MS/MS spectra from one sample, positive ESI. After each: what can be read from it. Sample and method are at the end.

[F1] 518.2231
mz:69.034, height:3
mz:70.066, height:100, assignment:C4H8N+
mz:72.082, height:11, assignment:C4H10N+
mz:81.034, height:5, assignment:C5H5O+
mz:84.045, height:12, assignment:C4H6NO+
mz:84.082, height:6, assignment:C5H10N+
mz:85.029, height:4, assignment:C4H5O2+
mz:86.097, height:17, assignment:C5H12N+
mz:97.029, height:4
mz:102.056, height:5, assignment:C4H8NO2+
mz:109.029, height:4
mz:110.072, height:11, assignment:C5H8N3+
mz:116.071, height:7, assignment:C5H10NO2+
mz:129.066, height:8, assignment:C5H9N2O2+
mz:130.087, height:3
mz:136.076, height:5, assignment:C8H10NO+
mz:144.103, height:4
mz:156.078, height:4, assignment:C6H10N3O2+
mz:182.082, height:3
mz:212.105, height:6
mz:213.124, height:4
mz:233.130, height:4
mz:240.098, height:5, assignment:C10H14N3O4+
mz:245.115, height:3
mz:279.135, height:78, assignment:C14H19N2O4+
mz:292.129, height:5
mz:319.164, height:6, assignment:C12H23N4O6+ loss of C12H9NO2
mz:500.229, height:5
Likely formula C24H31N5O8 ([M+H]+, ion C24H32N5O8+). (p = 0.99). tR 405 s.

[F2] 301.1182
mz:70.066, height:5, assignment:C4H8N+
mz:86.097, height:3
mz:116.071, height:5, assignment:C5H10NO2+ loss of C11H7NO2
mz:158.118, height:10
mz:238.087, height:5, assignment:C15H12NO2+ loss of CH5NO2
mz:253.074, height:24, assignment:C15H11NO3+•
mz:254.082, height:2
mz:255.090, height:7
mz:256.097, height:5, assignment:C15H14NO3+ loss of CH3NO
mz:260.114, height:4
mz:266.082, height:8, assignment:C16H12NO3+ loss of H2O + NH3
mz:284.093, height:100, assignment:C16H14NO4+ loss of NH3
mz:301.120, height:19, assignment:C16H17N2O4+ (precursor)
Likely formula C16H16N2O4 ([M+H]+, ion C16H17N2O4+). (p = 0.76). tR 406 s.

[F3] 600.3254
mz:70.066, height:49, assignment:C4H8N+
mz:72.081, height:3
mz:81.034, height:2
mz:84.045, height:4, assignment:C4H6NO+
mz:84.081, height:3
mz:85.029, height:2
mz:86.097, height:28, assignment:C5H12N+
mz:97.029, height:2
mz:102.055, height:9, assignment:C4H8NO2+
mz:110.072, height:6, assignment:C5H8N3+
mz:116.071, height:4
mz:130.050, height:2
mz:136.076, height:2
mz:148.061, height:22, assignment:C5H10NO4+
mz:156.077, height:3
mz:181.098, height:10, assignment:C9H13N2O2+
mz:199.108, height:2
mz:199.181, height:36, assignment:C11H23N2O+
mz:209.093, height:17, assignment:C10H13N2O3+
mz:227.103, height:5, assignment:C10H15N2O4+
mz:227.176, height:21, assignment:C12H23N2O2+
mz:243.135, height:3
mz:245.114, height:100, assignment:C10H17N2O5+
mz:279.135, height:3
mz:319.162, height:2
mz:356.146, height:3
mz:374.158, height:3
mz:474.258, height:4, assignment:C20H36N5O8+ loss of C7H10O2
Likely formula C27H45N5O10 ([M+H]+, ion C27H46N5O10+). (p = 1.00). tR 406 s.

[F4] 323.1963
mz:69.071, height:2
mz:70.066, height:7, assignment:C4H8N+
mz:72.081, height:2
mz:81.034, height:3
mz:84.082, height:2
mz:86.097, height:5, assignment:C5H12N+
mz:95.050, height:2
mz:96.045, height:19, assignment:C5H6NO+
mz:107.050, height:3
mz:110.072, height:3
mz:136.076, height:2
mz:162.092, height:5, assignment:C10H12NO+ loss of C7H15NO3
mz:164.107, height:100, assignment:C10H14NO+ loss of C7H13NO3
mz:165.111, height:3
mz:177.103, height:6, assignment:C10H13N2O+ loss of C7H14O3
mz:180.102, height:5, assignment:C10H14NO2+ loss of C7H13NO2
mz:195.113, height:4, assignment:C10H15N2O2+ loss of C7H12O2
mz:198.113, height:3
mz:210.113, height:13, assignment:C11H16NO3+ loss of C6H11NO
mz:270.112, height:2
mz:277.123, height:3
mz:277.191, height:16, assignment:C16H25N2O2+ loss of CH2O2
mz:288.124, height:11
mz:295.167, height:3
mz:305.113, height:3
mz:305.151, height:8
mz:306.135, height:17
mz:323.197, height:48, assignment:C17H27N2O4+ (precursor)
The ion is C17H27N2O4+. Class: Carboxylic acids and derivatives. (p = 1.00). tR 406 s.

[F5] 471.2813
mz:70.066, height:61, assignment:C4H8N+
mz:72.082, height:7, assignment:C4H10N+
mz:73.029, height:2
mz:81.034, height:4
mz:84.045, height:3
mz:84.082, height:10, assignment:C5H10N+
mz:85.029, height:2
mz:86.097, height:24, assignment:C5H12N+
mz:97.029, height:4
mz:102.055, height:2
mz:110.072, height:10, assignment:C5H8N3+
mz:116.071, height:7, assignment:C5H10NO2+
mz:120.081, height:2
mz:127.039, height:2
mz:144.102, height:8, assignment:C7H14NO2+
mz:148.061, height:4
mz:156.077, height:6, assignment:C6H10N3O2+
mz:177.055, height:4
mz:183.149, height:4, assignment:C10H19N2O+
mz:187.108, height:17, assignment:C8H15N2O3+
mz:199.108, height:2
mz:199.181, height:13, assignment:C11H23N2O+
mz:213.123, height:4
mz:227.102, height:4
mz:239.176, height:10, assignment:C13H23N2O2+
mz:245.114, height:100, assignment:C10H17N2O5+
mz:257.186, height:3
mz:453.193, height:2
The ion is C22H39N4O7+. Class: Polypeptides. (p = 1.00). tR 407 s.

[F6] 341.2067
mz:70.066, height:23, assignment:C4H8N+
mz:72.082, height:3
mz:81.034, height:3
mz:84.045, height:3
mz:86.097, height:4, assignment:C5H12N+
mz:96.045, height:4
mz:97.029, height:13, assignment:C5H5O2+
mz:109.029, height:4
mz:110.072, height:4
mz:152.107, height:3
mz:180.102, height:22, assignment:C10H14NO2+ loss of C7H15NO3
mz:181.134, height:14, assignment:C10H17N2O+ loss of C7H12O4
mz:182.095, height:6
mz:197.129, height:100, assignment:C10H17N2O2+ loss of C7H12O3
mz:198.113, height:20, assignment:C10H16NO3+ loss of C7H13NO2
mz:198.132, height:5
mz:209.129, height:11, assignment:C11H17N2O2+ loss of C6H12O3
mz:210.090, height:3
mz:245.112, height:3
mz:277.155, height:5, assignment:C15H21N2O3+ loss of C2H8O2
mz:293.151, height:16, assignment:C15H21N2O4+ loss of C2H8O
mz:295.166, height:76, assignment:C15H23N2O4+ loss of C2H6O
mz:296.170, height:6
mz:305.151, height:90
mz:306.154, height:7
mz:323.162, height:32
mz:324.163, height:3
mz:341.210, height:10, assignment:C17H29N2O5+ (precursor)
The ion is C17H29N2O5+. Another ion of the same compound would help confirm this. (p = 0.93). tR 407 s.

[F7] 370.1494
mz:70.066, height:72, assignment:C4H8N+
mz:72.082, height:23, assignment:C4H10N+
mz:81.034, height:25, assignment:C5H5O+
mz:84.045, height:27, assignment:C4H6NO+
mz:84.082, height:21, assignment:C5H10N+
mz:86.097, height:85, assignment:C5H12N+
mz:110.072, height:26
mz:120.081, height:35, assignment:C8H10N+
mz:125.048, height:52, assignment:C6H7NO2+•
mz:127.039, height:19, assignment:C6H7O3+
mz:130.051, height:21, assignment:C5H8NO3+
mz:132.081, height:23, assignment:C9H10N+
mz:164.107, height:74, assignment:C10H14NO+
mz:166.087, height:27, assignment:C9H12NO2+
mz:178.086, height:20
mz:196.134, height:57, assignment:C11H18NO2+ loss of C6H6O6
mz:210.091, height:23, assignment:C14H12NO+ loss of C3H12O7
mz:210.113, height:21, assignment:C11H16NO3+ loss of C6H8O5
mz:212.129, height:41, assignment:C11H18NO3+ loss of C6H6O5
mz:225.160, height:27
mz:228.102, height:35, assignment:C14H14NO2+ loss of C3H10O6
mz:256.097, height:23, assignment:C15H14NO3+ loss of C2H10O5
mz:274.108, height:55, assignment:C15H16NO4+ loss of C2H8O4
mz:306.134, height:100, assignment:C16H20NO5+ loss of CH2O2 + H2O
mz:323.198, height:80
mz:334.129, height:78, assignment:C17H20NO6+ loss of 2 H2O
mz:352.139, height:67
mz:353.211, height:22
Likely formula C17H23NO8 ([M+H]+, ion C17H24NO8+). (p = 0.98). tR 407 s.

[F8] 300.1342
mz:70.066, height:61, assignment:C4H8N+
mz:72.082, height:2
mz:86.097, height:18, assignment:C5H12N+
mz:116.071, height:49, assignment:C5H10NO2+ loss of C11H8N2O
mz:132.102, height:2
mz:141.103, height:19, assignment:C7H13N2O+ loss of C9H5NO2
mz:157.134, height:27
mz:158.118, height:2
mz:168.102, height:5, assignment:C9H14NO2+ loss of C7H4N2O
mz:169.098, height:15, assignment:C8H13N2O2+ loss of C8H5NO
mz:183.092, height:73, assignment:C12H11N2+ loss of C4H7NO3
mz:183.150, height:5
mz:184.096, height:2
mz:185.129, height:4
mz:197.129, height:5
mz:203.139, height:5
mz:211.087, height:9, assignment:C13H11N2O+ loss of C3H7NO2
mz:213.123, height:8
mz:214.127, height:16
mz:225.123, height:3
mz:246.133, height:4
mz:264.143, height:4
mz:282.126, height:2
mz:282.157, height:6
mz:300.134, height:100, assignment:C16H18N3O3+ (precursor)
Best ion formula, uncertain: C16H18N3O3+. (p = 0.51). tR 407 s.

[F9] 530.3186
mz:70.066, height:100, assignment:C4H8N+
mz:72.082, height:22, assignment:C4H10N+
mz:81.034, height:10, assignment:C5H5O+
mz:84.045, height:11, assignment:C4H6NO+
mz:84.081, height:15, assignment:C5H10N+
mz:86.097, height:80, assignment:C5H12N+
mz:97.029, height:10, assignment:C5H5O2+
mz:102.056, height:10, assignment:C4H8NO2+
mz:110.072, height:29, assignment:C5H8N3+
mz:111.045, height:9, assignment:C6H7O2+
mz:116.071, height:15, assignment:C5H10NO2+
mz:126.055, height:8, assignment:C6H8NO2+
mz:128.071, height:11, assignment:C6H10NO2+
mz:129.103, height:7, assignment:C6H13N2O+
mz:130.086, height:8, assignment:C6H12NO2+
mz:155.082, height:8, assignment:C7H11N2O2+
mz:156.077, height:9, assignment:C6H10N3O2+
mz:183.150, height:70, assignment:C10H19N2O+
mz:207.098, height:9, assignment:C7H15N2O5+
mz:207.114, height:8, assignment:C11H15N2O2+
mz:211.145, height:86, assignment:C11H19N2O2+
mz:215.140, height:11, assignment:C10H19N2O3+
mz:312.193, height:18, assignment:C15H26N3O4+
mz:319.164, height:13
mz:367.163, height:10
mz:368.131, height:13
mz:417.236, height:18, assignment:C18H33N4O7+ loss of C6H11NO
mz:440.154, height:15
Likely formula C24H43N5O8 ([M+H]+, ion C24H44N5O8+). Class: Polypeptides. (p = 0.99). tR 408 s.

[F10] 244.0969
mz:70.066, height:100, assignment:C4H8N+ loss of C10H6O3
mz:81.034, height:5, assignment:C5H5O+ loss of C9H9NO2
mz:84.045, height:8, assignment:C4H6NO+ loss of C10H8O2
mz:85.029, height:4
mz:86.097, height:10
mz:91.055, height:6, assignment:C7H7+ loss of C7H7NO3
mz:120.045, height:4
mz:120.081, height:6, assignment:C8H10N+ loss of C6H4O3
mz:130.050, height:15, assignment:C5H8NO3+ loss of C9H6
mz:135.068, height:4
mz:137.060, height:3
mz:147.077, height:14
mz:156.065, height:4
mz:180.065, height:3
mz:198.076, height:3
mz:198.092, height:19, assignment:C13H12NO+ loss of CH2O2
mz:198.113, height:6
mz:199.124, height:7
mz:202.087, height:11, assignment:C12H12NO2+ loss of C2H2O
mz:214.108, height:3
mz:216.082, height:5
mz:216.107, height:6
mz:217.135, height:5
mz:226.071, height:4
mz:226.089, height:3
mz:226.108, height:4
mz:227.124, height:3
mz:244.098, height:38, assignment:C14H14NO3+ (precursor)
The ion is C14H14NO3+. (p = 0.97). tR 408 s.

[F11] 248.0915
mz:62.030, height:11
mz:70.066, height:11, assignment:C4H8N+ loss of C9H6O4
mz:72.081, height:9
mz:81.034, height:14, assignment:C5H5O+ loss of C8H9NO3
mz:83.050, height:17, assignment:C5H7O+ loss of C8H7NO3
mz:86.097, height:71
mz:88.040, height:13, assignment:C3H6NO2+ loss of C10H8O2
mz:96.045, height:14, assignment:C5H6NO+ loss of C8H8O3
mz:98.096, height:9
mz:117.055, height:27, assignment:C5H9O3+ loss of C8H5NO
mz:120.081, height:14, assignment:C8H10N+ loss of C5H4O4
mz:121.065, height:22, assignment:C8H9O+ loss of C5H5NO3
mz:124.040, height:12, assignment:C6H6NO2+ loss of C7H8O2
mz:130.087, height:10
mz:147.092, height:29
mz:153.055, height:100, assignment:C8H9O3+ loss of C5H5NO
mz:153.091, height:24
mz:165.053, height:8
mz:175.063, height:9
mz:188.069, height:8
mz:202.087, height:61, assignment:C12H12NO2+ loss of CH2O2
mz:205.096, height:9
mz:220.059, height:8
mz:220.097, height:76, assignment:C12H14NO3+ loss of CO
mz:230.082, height:31, assignment:C13H12NO3+ loss of H2O
mz:230.113, height:18
mz:230.137, height:47
mz:231.111, height:8
The ion is C13H14NO4+. (p = 1.00). tR 409 s.

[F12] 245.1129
mz:70.066, height:100, assignment:C4H8N+ loss of C6H9NO5
mz:84.045, height:2, assignment:C4H6NO+ loss of C6H11NO4
mz:86.097, height:7, assignment:C5H12N+ loss of C5H5NO5
mz:120.081, height:7, assignment:C8H10N+ loss of C2H7NO5
mz:148.061, height:2, assignment:C5H10NO4+ loss of C5H7NO
mz:199.124, height:6
mz:217.135, height:4
mz:227.121, height:3
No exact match. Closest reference: Isoleucylglutamate, CCC(C)C(N)C(=O)NC(CCC(=O)O)C(=O)O ([M+H]+ 261.1445), shifted by -16.0313 (-CH4). Likely C10H16N2O5, observed as [M+H]+. The formula is firmer than the structure. tR 410 s.

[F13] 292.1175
mz:70.066, height:8, assignment:C4H8N+
mz:86.097, height:4, assignment:C5H12N+
mz:91.055, height:32, assignment:C7H7+
mz:96.045, height:5, assignment:C5H6NO+ loss of C10H12O4
mz:114.056, height:7, assignment:C5H8NO2+ loss of C10H10O3
mz:116.071, height:4, assignment:C5H10NO2+ loss of C10H8O3
mz:132.081, height:13, assignment:C9H10N+ loss of C6H8O5
mz:150.055, height:20, assignment:C8H8NO2+ loss of C7H10O3
mz:161.060, height:9, assignment:C10H9O2+ loss of C5H9NO3
mz:162.103, height:5
mz:164.071, height:4, assignment:C9H10NO2+ loss of C6H8O3
mz:166.050, height:8, assignment:C8H8NO3+ loss of C7H10O2
mz:168.066, height:13, assignment:C8H10NO3+ loss of C7H8O2
mz:179.071, height:48, assignment:C10H11O3+ loss of C5H7NO2
mz:195.081, height:4, assignment:C14H11O+ loss of CH7NO4
mz:196.133, height:4
mz:198.092, height:8, assignment:C13H12NO+ loss of C2H6O4
mz:210.092, height:4, assignment:C14H12NO+ loss of CH6O4
mz:212.108, height:24, assignment:C14H14NO+ loss of CH4O4
mz:218.082, height:4, assignment:C12H12NO3+ loss of C3H6O2
mz:228.102, height:7, assignment:C14H14NO2+ loss of CH2O2 + H2O
mz:230.119, height:11, assignment:C14H16NO2+ loss of CH2O3
mz:246.112, height:4
mz:256.097, height:45, assignment:C15H14NO3+ loss of 2 H2O
mz:256.153, height:5
mz:274.109, height:49, assignment:C15H16NO4+ loss of H2O
mz:274.163, height:14
mz:292.119, height:100, assignment:C15H18NO5+ (precursor)
The ion is C15H18NO5+. Possibly formed in the source. (p = 0.96). tR 410 s.

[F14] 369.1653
mz:70.066, height:30, assignment:C4H8N+
mz:84.045, height:26, assignment:C4H6NO+
mz:86.097, height:30, assignment:C5H12N+
mz:97.029, height:100, assignment:C5H5O2+
mz:120.081, height:21, assignment:C8H10N+
mz:125.048, height:19, assignment:C6H7NO2+•
mz:127.040, height:17, assignment:C6H7O3+
mz:130.087, height:62, assignment:C6H12NO2+
mz:144.102, height:17, assignment:C7H14NO2+
mz:158.082, height:33, assignment:C7H12NO3+
mz:162.055, height:20, assignment:C9H8NO2+
mz:164.107, height:19, assignment:C10H14NO+
mz:166.087, height:27, assignment:C9H12NO2+
mz:176.092, height:91, assignment:C7H14NO4+ loss of C10H11NO3
mz:192.066, height:28, assignment:C10H10NO3+ loss of C7H15NO4
mz:210.112, height:19
mz:253.119, height:19, assignment:C12H17N2O4+ loss of C5H8O3
mz:274.109, height:26, assignment:C15H16NO4+ loss of C2H9NO3
mz:275.141, height:21, assignment:C15H19N2O3+ loss of C2H6O4
mz:293.151, height:21, assignment:C15H21N2O4+ loss of C2H4O3
mz:305.152, height:21, assignment:C16H21N2O4+ loss of CH2O2 + H2O
mz:306.135, height:39, assignment:C16H20NO5+ loss of CH5NO2
mz:321.145, height:21, assignment:C16H21N2O5+ loss of CH4O2
mz:333.115, height:36
mz:334.129, height:37
mz:351.198, height:27
mz:352.141, height:21, assignment:C17H22NO7+ loss of NH3
mz:369.168, height:18, assignment:C17H25N2O7+ (precursor)
Likely formula C17H24N2O7 ([M+H]+, ion C17H25N2O7+). (p = 0.75). tR 411 s.

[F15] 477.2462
mz:70.066, height:100, assignment:C4H8N+
mz:72.082, height:10, assignment:C4H10N+
mz:84.045, height:5, assignment:C4H6NO+
mz:84.081, height:4
mz:85.029, height:5, assignment:C4H5O2+
mz:86.097, height:41, assignment:C5H12N+
mz:87.100, height:7
mz:97.029, height:4, assignment:C5H5O2+
mz:110.072, height:40, assignment:C5H8N3+
mz:116.071, height:10, assignment:C5H10NO2+
mz:130.086, height:5, assignment:C6H12NO2+
mz:156.077, height:68, assignment:C6H10N3O2+
mz:162.103, height:4
mz:166.061, height:4, assignment:C7H8N3O2+
mz:197.129, height:11, assignment:C10H17N2O2+
mz:201.124, height:5, assignment:C9H17N2O3+
mz:207.125, height:9, assignment:C10H15N4O+
mz:229.155, height:11, assignment:C11H21N2O3+
mz:235.120, height:85, assignment:C11H15N4O2+
mz:237.121, height:4
mz:239.139, height:4
mz:249.098, height:4
mz:253.130, height:91, assignment:C11H17N4O3+
mz:283.140, height:4
mz:362.181, height:4
mz:378.127, height:5
mz:459.179, height:6
mz:477.244, height:12, assignment:C22H33N6O6+ (precursor)
Likely formula C22H32N6O6 ([M+H]+, ion C22H33N6O6+). (p = 0.91). tR 411 s.

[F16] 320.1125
mz:70.066, height:15, assignment:C4H8N+
mz:72.082, height:4
mz:81.034, height:6, assignment:C5H5O+
mz:84.082, height:4
mz:86.097, height:7, assignment:C5H12N+
mz:96.045, height:12, assignment:C5H6NO+
mz:110.072, height:5
mz:116.071, height:6, assignment:C5H10NO2+
mz:128.071, height:100, assignment:C6H10NO2+ loss of C10H8O4
mz:144.102, height:11
mz:152.071, height:6, assignment:C8H10NO2+ loss of C8H8O4
mz:160.097, height:26
mz:161.101, height:23
mz:162.056, height:7, assignment:C9H8NO2+ loss of C7H10O4
mz:164.107, height:7, assignment:C10H14NO+ loss of C6H4O5
mz:173.093, height:6
mz:176.071, height:5, assignment:C10H10NO2+ loss of C6H8O4
mz:188.092, height:6, assignment:C8H14NO4+ loss of C8H4O2
mz:210.113, height:6
mz:223.072, height:6
mz:225.160, height:15
mz:256.138, height:18
mz:261.123, height:4
mz:274.109, height:4, assignment:C15H16NO4+ loss of CH2O2
mz:275.140, height:7
mz:302.105, height:9
mz:303.137, height:4
mz:320.115, height:31, assignment:C16H18NO6+ (precursor)
Best ion formula, uncertain: C16H18NO6+. (p = 0.81). tR 411 s.

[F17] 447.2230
mz:70.066, height:100, assignment:C4H8N+
mz:72.082, height:12, assignment:C4H10N+
mz:84.045, height:5, assignment:C4H6NO+
mz:84.082, height:4
mz:86.097, height:21, assignment:C5H12N+
mz:102.056, height:9, assignment:C4H8NO2+
mz:110.061, height:5, assignment:C6H8NO+
mz:110.072, height:7, assignment:C5H8N3+
mz:116.071, height:6, assignment:C5H10NO2+
mz:120.081, height:5, assignment:C8H10N+
mz:136.076, height:32, assignment:C8H10NO+
mz:144.102, height:7, assignment:C7H14NO2+
mz:158.118, height:10, assignment:C8H16NO2+
mz:159.122, height:5
mz:165.055, height:8, assignment:C9H9O3+
mz:181.098, height:34, assignment:C9H13N2O2+
mz:182.082, height:65, assignment:C9H12NO3+
mz:191.082, height:7, assignment:C10H11N2O2+
mz:193.098, height:62, assignment:C10H13N2O2+
mz:201.124, height:6, assignment:C9H17N2O3+
mz:203.103, height:89, assignment:C8H15N2O4+
mz:209.093, height:40, assignment:C10H13N2O3+
mz:217.134, height:39, assignment:C13H17N2O+
mz:231.099, height:4
mz:239.104, height:35, assignment:C11H15N2O4+
mz:245.128, height:9
mz:350.172, height:4, assignment:C17H24N3O5+ loss of C5H7NO
mz:429.170, height:9
Likely formula C22H30N4O6 ([M+H]+, ion C22H31N4O6+). (p = 0.97). tR 412 s.

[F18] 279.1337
mz:69.034, height:3
mz:70.066, height:42, assignment:C4H8N+
mz:72.082, height:37, assignment:C4H10N+
mz:81.034, height:4
mz:86.061, height:5, assignment:C4H8NO+ loss of C10H11NO3
mz:86.097, height:9, assignment:C5H12N+ loss of C9H7NO4
mz:95.050, height:6, assignment:C6H7O+ loss of C8H12N2O3
mz:97.029, height:4, assignment:C5H5O2+ loss of C9H14N2O2
mz:116.071, height:4
mz:121.029, height:8, assignment:C7H5O2+ loss of C7H14N2O2
mz:123.045, height:12, assignment:C7H7O2+ loss of C7H12N2O2
mz:136.076, height:5, assignment:C8H10NO+ loss of C6H9NO3
mz:147.045, height:30, assignment:C9H7O2+ loss of C5H12N2O2
mz:152.071, height:100, assignment:C8H10NO2+ loss of C6H9NO2
mz:154.087, height:4, assignment:C8H12NO2+ loss of C6H7NO2
mz:157.098, height:16, assignment:C7H13N2O2+ loss of C7H6O2
mz:192.103, height:5, assignment:C11H14NO2+ loss of C3H5NO2
mz:206.118, height:30, assignment:C12H16NO2+ loss of C2H3NO2
mz:219.066, height:4
mz:220.098, height:4
mz:233.094, height:3
mz:233.128, height:7
mz:234.112, height:9
mz:251.140, height:39, assignment:C13H19N2O3+ loss of CO
mz:261.086, height:3
mz:261.125, height:9, assignment:C14H17N2O3+ loss of H2O
mz:262.107, height:11
mz:279.136, height:84, assignment:C14H19N2O4+ (precursor)
The ion is C14H19N2O4+. Possibly formed in the source. (p = 1.00). tR 412 s.

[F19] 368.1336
mz:70.066, height:23, assignment:C4H8N+
mz:72.082, height:9, assignment:C4H10N+
mz:81.034, height:8, assignment:C5H5O+
mz:84.045, height:8, assignment:C4H6NO+
mz:84.082, height:8, assignment:C5H10N+
mz:86.097, height:18, assignment:C5H12N+
mz:96.045, height:8, assignment:C5H6NO+
mz:97.029, height:24, assignment:C5H5O2+
mz:110.072, height:14
mz:116.071, height:7, assignment:C5H10NO2+
mz:127.039, height:6, assignment:C6H7O3+
mz:130.087, height:12, assignment:C6H12NO2+
mz:136.040, height:13, assignment:C7H6NO2+
mz:147.092, height:6
mz:156.078, height:7
mz:158.118, height:16, assignment:C8H16NO2+
mz:159.122, height:9
mz:160.076, height:12, assignment:C10H10NO+
mz:166.087, height:6, assignment:C9H12NO2+
mz:176.093, height:17, assignment:C7H14NO4+ loss of C10H8O4
mz:206.082, height:65, assignment:C11H12NO3+ loss of C6H10O5
mz:209.092, height:15
mz:218.082, height:12, assignment:C12H12NO3+ loss of C5H10O5
mz:304.119, height:12, assignment:C16H18NO5+ loss of CH2O2 + H2O
mz:332.114, height:100, assignment:C17H18NO6+ loss of 2 H2O
mz:350.125, height:31, assignment:C17H20NO7+ loss of H2O
mz:350.169, height:12
mz:368.129, height:15
The ion is C17H22NO8+. (p = 0.99). tR 412 s.

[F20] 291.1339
mz:70.066, height:8, assignment:C4H8N+
mz:72.082, height:3, assignment:C4H10N+
mz:81.034, height:5, assignment:C5H5O+
mz:86.097, height:7, assignment:C5H12N+
mz:97.029, height:3, assignment:C5H5O2+ loss of C10H14N2O2
mz:110.072, height:3
mz:127.087, height:5, assignment:C6H11N2O+ loss of C9H8O3
mz:143.059, height:3
mz:150.092, height:3, assignment:C9H12NO+ loss of C6H7NO3
mz:153.091, height:5, assignment:C9H13O2+ loss of C6H6N2O2
mz:158.118, height:8
mz:161.060, height:3, assignment:C10H9O2+ loss of C5H10N2O2
mz:162.065, height:3
mz:164.107, height:3, assignment:C10H14NO+ loss of C5H5NO3
mz:177.055, height:4, assignment:C10H9O3+ loss of C5H10N2O
mz:179.071, height:7, assignment:C10H11O3+ loss of C5H8N2O
mz:202.087, height:3, assignment:C12H12NO2+ loss of C3H7NO2
mz:245.100, height:7
mz:245.130, height:5, assignment:C14H17N2O2+ loss of CH2O2
mz:246.079, height:3
mz:246.112, height:4
mz:249.097, height:4
mz:256.094, height:3
mz:273.090, height:3
mz:273.125, height:9, assignment:C15H17N2O3+ loss of H2O
mz:274.111, height:6
mz:274.168, height:3
mz:291.136, height:100, assignment:C15H19N2O4+ (precursor)
The ion is C15H19N2O4+. (p = 0.97). tR 412 s.

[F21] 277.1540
mz:70.066, height:43, assignment:C4H8N+
mz:72.081, height:4
mz:84.045, height:6, assignment:C4H6NO+ loss of C11H15NO2
mz:86.097, height:9, assignment:C5H12N+ loss of C10H9NO3
mz:110.072, height:3
mz:120.081, height:25, assignment:C8H10N+ loss of C7H11NO3
mz:123.092, height:3
mz:136.076, height:6, assignment:C8H10NO+ loss of C7H11NO2
mz:150.115, height:8
mz:151.123, height:100, assignment:C9H15N2+ loss of C6H6O3
mz:152.071, height:33, assignment:C8H10NO2+ loss of C7H11NO
mz:152.128, height:4
mz:164.107, height:4, assignment:C10H14NO+ loss of C5H7NO2
mz:166.086, height:5, assignment:C9H12NO2+ loss of C6H9NO
mz:176.108, height:7, assignment:C11H14NO+ loss of C4H7NO2
mz:178.087, height:6, assignment:C10H12NO2+ loss of C5H9NO
mz:186.092, height:7, assignment:C12H12NO+ loss of C3H9NO2
mz:214.088, height:3
mz:218.083, height:4
mz:231.114, height:30, assignment:C13H15N2O2+ loss of C2H6O
mz:232.099, height:5
mz:232.136, height:4
mz:242.082, height:3
mz:249.124, height:40, assignment:C13H17N2O3+ loss of C2H4
mz:259.111, height:12
mz:260.092, height:5
mz:260.129, height:8, assignment:C15H18NO3+ loss of NH3
mz:277.156, height:33, assignment:C15H21N2O3+ (precursor)
Likely formula C15H20N2O3 ([M+H]+, ion C15H21N2O3+). (p = 0.86). tR 413 s.

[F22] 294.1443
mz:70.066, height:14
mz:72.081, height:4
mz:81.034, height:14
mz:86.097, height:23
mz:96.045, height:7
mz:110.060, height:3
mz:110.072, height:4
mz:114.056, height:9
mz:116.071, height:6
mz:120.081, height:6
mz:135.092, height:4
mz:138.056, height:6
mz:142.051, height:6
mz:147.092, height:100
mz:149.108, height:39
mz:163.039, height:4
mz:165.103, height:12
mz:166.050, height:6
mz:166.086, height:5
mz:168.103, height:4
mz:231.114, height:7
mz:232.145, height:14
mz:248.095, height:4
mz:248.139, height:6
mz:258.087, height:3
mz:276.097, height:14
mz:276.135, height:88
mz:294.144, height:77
Not annotated. tR 413 s.

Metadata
Source given for the study: cereal vinegar sediment (food)
Acquired on: Q Exactive HF-X
Preparation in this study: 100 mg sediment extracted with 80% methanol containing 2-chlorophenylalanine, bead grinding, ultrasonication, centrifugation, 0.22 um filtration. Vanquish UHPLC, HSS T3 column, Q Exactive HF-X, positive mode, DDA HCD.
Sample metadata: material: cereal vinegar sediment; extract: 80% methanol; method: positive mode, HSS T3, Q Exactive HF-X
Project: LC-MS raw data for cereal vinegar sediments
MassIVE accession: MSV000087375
